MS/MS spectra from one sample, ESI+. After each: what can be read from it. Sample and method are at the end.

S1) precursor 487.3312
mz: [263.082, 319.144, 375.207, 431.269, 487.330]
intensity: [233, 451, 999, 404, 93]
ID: Ion C30H48O3P+, likely [M+H]+ of C30H47O3P; structure open. Likely class: Benzene and substituted derivatives. Confidence 0.98. Eluted at 12.1 min.
Peaks:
m/z 263.082 C14H16O3P+
m/z 319.144 C18H24O3P+ loss of C12H24
m/z 375.207 C22H32O3P+ loss of C8H16
m/z 431.269 C26H40O3P+ loss of C4H8
m/z 487.330 precursor
Candidates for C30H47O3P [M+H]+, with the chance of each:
CCP(=O)(Oc1ccc(C(C)(C)C)cc1C(C)(C)C)Oc1ccc(C(C)(C)C)cc1C(C)(C)C (in silico) (8%)
bis(2,4-ditert-butyl-6-methylphenyl) hydrogen phosphite, Cc1cc(C(C)(C)C)cc(C(C)(C)C)c1OP(O)Oc1c(C)cc(C(C)(C)C)cc1C(C)(C)C (6%)
bis(2,4-ditert-butylphenyl) ethyl phosphite, CCOP(Oc1ccc(C(C)(C)C)cc1C(C)(C)C)Oc1ccc(C(C)(C)C)cc1C(C)(C)C (4%)
bis(2,6-ditert-butyl-4-methylphenyl) hydrogen phosphite, Cc1cc(C(C)(C)C)c(OP(O)Oc2c(C(C)(C)C)cc(C)cc2C(C)(C)C)c(C(C)(C)C)c1 (4%)
something else (78%)

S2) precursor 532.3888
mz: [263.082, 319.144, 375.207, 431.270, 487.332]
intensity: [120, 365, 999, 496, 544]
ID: Composition C32H55NO3P+; not identified further. Likely class: Benzene and substituted derivatives. Confidence 0.98. Eluted at 12.1 min.
Peaks:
m/z 263.082 C14H16O3P+
m/z 319.144 C18H24O3P+
m/z 375.207 C22H32O3P+ loss of C10H23N
m/z 431.270 C26H40O3P+ loss of C6H15N
m/z 487.332 C30H48O3P+ loss of C2H7N

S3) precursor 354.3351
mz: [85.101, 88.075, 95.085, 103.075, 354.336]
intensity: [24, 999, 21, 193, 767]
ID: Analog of NAE 18:0 (CCCCCCCCCCCCCCCCCC(=O)NCCO); mass difference +26.0157, +C2H2. (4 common, 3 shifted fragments) Ion C22H44NO2+, neutral C22H43NO2. Suggests C2H2 more (two carbons and a double bond). The scaffold is a hypothesis. Eluted at 12.2 min.
Peaks:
m/z 85.101 C6H13+
m/z 88.075 C4H10NO+
m/z 95.085 C7H11+
m/z 354.336 precursor

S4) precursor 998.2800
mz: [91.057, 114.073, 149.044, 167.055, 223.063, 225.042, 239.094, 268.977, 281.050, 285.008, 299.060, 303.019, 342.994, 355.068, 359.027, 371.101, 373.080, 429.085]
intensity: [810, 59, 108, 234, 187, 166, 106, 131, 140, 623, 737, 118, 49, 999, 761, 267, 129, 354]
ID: Not annotated. Eluted at 12.2 min.

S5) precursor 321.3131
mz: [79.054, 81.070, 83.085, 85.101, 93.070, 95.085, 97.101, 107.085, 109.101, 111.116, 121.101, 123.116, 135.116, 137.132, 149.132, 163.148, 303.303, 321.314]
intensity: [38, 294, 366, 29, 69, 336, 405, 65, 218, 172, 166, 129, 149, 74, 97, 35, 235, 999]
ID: Composition C22H41O+; not identified further. Likely class: Fatty Acyls. May be an in-source fragment. Confidence 1.00. Eluted at 12.5 min.
Peaks:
m/z 79.054 C6H7+
m/z 81.070 C6H9+
m/z 83.085 C6H11+
m/z 85.101 C6H13+
m/z 93.070 C7H9+
m/z 95.085 C7H11+
m/z 97.101 C7H13+
m/z 107.085 C8H11+
m/z 109.101 C8H13+
m/z 111.116 C8H15+
m/z 121.101 C9H13+
m/z 123.116 C9H15+ loss of C13H26O
m/z 135.116 C10H15+ loss of C12H26O
m/z 137.132 C10H17+ loss of C12H24O
m/z 149.132 C11H17+ loss of C11H24O
m/z 163.148 C12H19+ loss of C10H22O
m/z 303.303 C22H39+ loss of H2O
m/z 321.314 precursor

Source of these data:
Source given for the study: environmental samples
Acquired on: Q Exactive
Method: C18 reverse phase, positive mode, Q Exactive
Extract: solid phase extraction (PPL), methanol
Setting: Amazon rain-forest soil
Material: soil dissolved organic matter
Study: Soil DOM
Keywords: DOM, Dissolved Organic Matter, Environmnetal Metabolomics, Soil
